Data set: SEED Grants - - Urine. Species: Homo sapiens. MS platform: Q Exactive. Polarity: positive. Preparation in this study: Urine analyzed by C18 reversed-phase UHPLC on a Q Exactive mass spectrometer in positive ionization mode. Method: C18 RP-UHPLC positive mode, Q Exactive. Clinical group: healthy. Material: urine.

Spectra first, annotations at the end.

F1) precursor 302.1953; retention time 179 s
302.1954, 100 "C15H28NO5+ precursor"
85.0284, 81 "C4H5O2+"
99.0804, 31 "C6H11O+"
60.0812, 23 "C3H10N+"
71.0857, 19 "C5H11+"
144.1018, 9 "C7H14NO2+"
159.1016, 9 "C8H15O3+"
243.1223, 5 "C12H19O5+ loss of C3H9N"
141.0909, 5 "C8H13O2+"
145.0495, 4 "C6H9O4+"
162.1123, 4 "C7H16NO3+"
86.0317, 2
F2) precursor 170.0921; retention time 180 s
81.0700, 100 "C6H9+ loss of CH3N3O2"
170.0925, 97 "C7H12N3O2+ precursor"
109.1011, 85
95.0854, 83
133.1011, 77
123.1166, 73
109.0758, 69 "C6H9N2+ loss of CH3NO2"
124.0868, 54 "C6H10N3+ loss of CH2O2"
107.0853, 50
100.0756, 50 "C5H10NO+ loss of C2H2N2O"
69.0701, 49 "C5H9+"
67.0545, 46 "C5H7+"
123.0805, 40
151.1117, 38
95.0127, 35 "C5H3O2+ loss of C2H9N3"
96.0682, 32
126.1027, 31 "C6H12N3+ loss of CO2"
93.0698, 28
105.0696, 25
109.0647, 25
147.0248, 22
111.0437, 21 "C6H7O2+ loss of CH5N3"
124.0394, 21 "C6H6NO2+ loss of CH6N2"
151.0754, 19
55.0547, 17 "C4H7+"
83.0856, 17 "C6H11+ loss of CHN3O2"
134.1048, 17
70.0655, 17 "C4H8N+"
F3) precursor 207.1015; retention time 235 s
165.0546, 100 "C9H9O3+ loss of C3H6"
123.0439, 70 "C7H7O2+ loss of C5H8O"
207.1005, 67 "C12H15O3+ precursor"
165.0910, 61 "C10H13O2+ loss of C2H2O"
84.9597, 38
147.0802, 34 "C10H11O+ loss of C2H4O2"
119.0854, 23 "C9H11+ loss of C3H4O3"
161.0959, 22 "C11H13O+ loss of CH2O2"
147.1168, 20
189.0908, 17 "C12H13O2+ loss of H2O"
105.0698, 17 "C8H9+"
133.1009, 14 "C10H13+ loss of C2H2O3"
143.9970, 13
91.0541, 13 "C7H7+"
143.0854, 12 "C11H11+ loss of CH2O2 + H2O"
107.0490, 11 "C7H7O+"
121.0647, 11 "C8H9O+ loss of C4H6O2"
102.9700, 9
93.0699, 9 "C7H9+"
55.0181, 8 "C3H3O+"
107.0848, 8 "C8H11+"
189.1261, 7
133.0641, 7 "C9H9O+ loss of C3H6O2"
161.1316, 7
95.0851, 7 "C7H11+"
164.0220, 7
129.0691, 6 "C10H9+ loss of C2H6O3"
79.0539, 6 "C6H7+"
F4) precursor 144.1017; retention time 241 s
144.1019, 100 "C7H14NO2+ precursor"
98.0964, 86 "C6H12N+ loss of CH2O2"
99.0440, 76 "C5H7O2+ loss of C2H7N"
79.0180, 75 "C5H3O+ loss of C2H11NO"
84.9598, 69
88.0232, 52
98.0600, 36 "C5H8NO+ loss of C2H6O"
122.0192, 36
71.0495, 20 "C4H7O+ loss of C3H7NO"
127.0389, 20
102.9702, 17
121.9661, 14
85.0285, 12 "C4H5O2+ loss of C3H9N"
56.9652, 11
135.0076, 11
70.0128, 9
116.9974, 8
120.9808, 8
81.0335, 7 "C5H5O+ loss of C2H9NO"
70.0654, 6 "C4H8N+ loss of C3H6O2"
84.0443, 6 "C4H6NO+ loss of C3H8O"
55.0548, 5 "C4H7+ loss of C3H7NO2"
126.0552, 5
90.0196, 5
98.9865, 5
84.0810, 5 "C5H10N+ loss of C2H4O2"
69.0338, 5 "C4H5O+ loss of C3H9NO"
100.0200, 5
F5) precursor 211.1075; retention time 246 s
211.1076, 100 "C10H15N2O3+ precursor"
70.0654, 25 "C4H8N+"
86.0600, 15 "C4H8NO+"
147.1167, 7
133.1011, 7
151.1117, 7
114.0549, 7 "C5H8NO2+ loss of C5H7NO"
98.0600, 6 "C5H8NO+"
165.1273, 4
81.0699, 4 "C6H9+"
193.1222, 3
105.0696, 3 "C8H9+"
91.0541, 3 "C7H7+"
95.0852, 3 "C7H11+"
175.1114, 3
123.1168, 2 "C9H15+ loss of CN2O3"
107.0854, 2 "C8H11+"
119.0856, 2 "C9H11+ loss of CH4N2O3"
93.0698, 2 "C7H9+"
121.1010, 2 "C9H13+ loss of CH2N2O3"
131.0852, 1
67.0545, 1 "C5H7+"
164.0819, 1
83.0492, 1 "C5H7O+"
69.0702, 1 "C5H9+"
109.1009, 1 "C8H13+"
109.0646, 1 "C7H9O+"
175.1476, 1
F6) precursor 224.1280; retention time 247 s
93.0698, 100 "C7H9+"
79.0543, 77 "C6H7+"
121.1011, 51 "C9H13+"
131.0854, 38 "C10H11+ loss of C2H7NO3"
55.0547, 32 "C4H7+"
149.0960, 27 "C10H13O+ loss of C2H5NO2"
107.0854, 16 "C8H11+"
91.0541, 16 "C7H7+"
105.0698, 13 "C8H9+"
67.0545, 10 "C5H7+"
107.0490, 9 "C7H7O+"
178.1224, 9 "C11H16NO+ loss of CH2O2"
95.0490, 8 "C6H7O+"
81.0699, 7 "C6H9+"
224.1279, 7 "C12H18NO3+ precursor"
76.0395, 7 "C2H6NO2+"
55.0183, 7 "C3H3O+"
69.0337, 6 "C4H5O+"
83.0492, 4 "C5H7O+"
95.0853, 4
71.0493, 4
94.0731, 3
163.1481, 3
121.0648, 3
129.0697, 2
F7) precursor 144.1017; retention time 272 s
144.1018, 100 "C7H14NO2+ precursor"
98.0963, 79 "C6H12N+ loss of CH2O2"
79.0180, 61 "C5H3O+ loss of C2H11NO"
99.0440, 46 "C5H7O2+ loss of C2H7N"
88.0231, 45
84.9597, 27
98.0599, 25 "C5H8NO+ loss of C2H6O"
122.0191, 21
121.9660, 13
127.0388, 12
71.0493, 12 "C4H7O+ loss of C3H7NO"
56.9652, 10
102.9702, 7
70.0127, 7
85.0284, 7 "C4H5O2+ loss of C3H9N"
135.0075, 7
70.0653, 5 "C4H8N+ loss of C3H6O2"
81.0145, 5
100.0203, 5
81.0336, 4 "C5H5O+ loss of C2H9NO"
84.0807, 4 "C5H10N+ loss of C2H4O2"
120.9809, 4
97.0282, 3
99.0997, 3
84.0445, 3
126.0548, 3
90.0196, 3
116.9969, 3
F8) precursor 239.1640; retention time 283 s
221.1537, 100 "C14H21O2+ loss of H2O"
193.1587, 78 "C13H21O+ loss of CH2O2"
175.1481, 42 "C13H19+ loss of CH2O2 + H2O"
119.0854, 27 "C9H11+"
151.0753, 23 "C9H11O2+ loss of C5H12O"
95.0856, 17 "C7H11+"
105.0699, 16 "C8H9+"
89.0598, 14
133.1011, 12 "C10H13+"
203.1430, 11 "C14H19O+ loss of 2 H2O"
81.0700, 10 "C6H9+"
109.1009, 10 "C8H13+"
165.0914, 8 "C10H13O2+ loss of C4H10O"
147.0805, 8
147.1166, 7 "C11H15+ loss of C3H8O3"
123.0804, 7 "C8H11O+"
91.0541, 7 "C7H7+"
239.1641, 7 "C14H23O3+ precursor"
222.1573, 6
70.0654, 6
137.0960, 6 "C9H13O+"
107.0854, 6 "C8H11+"
79.0544, 5 "C6H7+"
194.1618, 5
133.0859, 5
93.0698, 5 "C7H9+"
161.1323, 3
121.1013, 3

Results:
F1 (302.1953): Level 3: CAR 8:1;O | C15H27NO5 | [M+H]+. The places of the oxygens and of any double bond are not determined.
F2 (170.0921): Likely formula C7H11N3O2 ([M+H]+, ion C7H12N3O2+).
Structure candidates for C7H11N3O2 [M+H]+, most likely first: 3-methylhistidine, Cn1cncc1CC(N)C(=O)O: 14%; 1-Methyl-L-histidine, Cn1cnc(CC(N)C(=O)O)c1: 7%; not listed: 79%
F3 (207.1015): The ion is C12H15O3+.
F4 (144.1017): The ion is C7H14NO2+.
F5 (211.1075): Likely formula C10H14N2O3 ([M+H]+, ion C10H15N2O3+). Class: Carboxylic acids and derivatives.
Structure candidates for C10H14N2O3 [M+H]+, most likely first: Cyclic-Pro-hyp, O=C1C2CC(O)CN2C(=O)C2CCCN12: 43%; not listed: 57%
F6 (224.1280): The ion is C12H18NO3+. Class: Carboxylic acids and derivatives.
F7 (144.1017): The ion is C7H14NO2+.
F8 (239.1640): The ion is C14H23O3+.
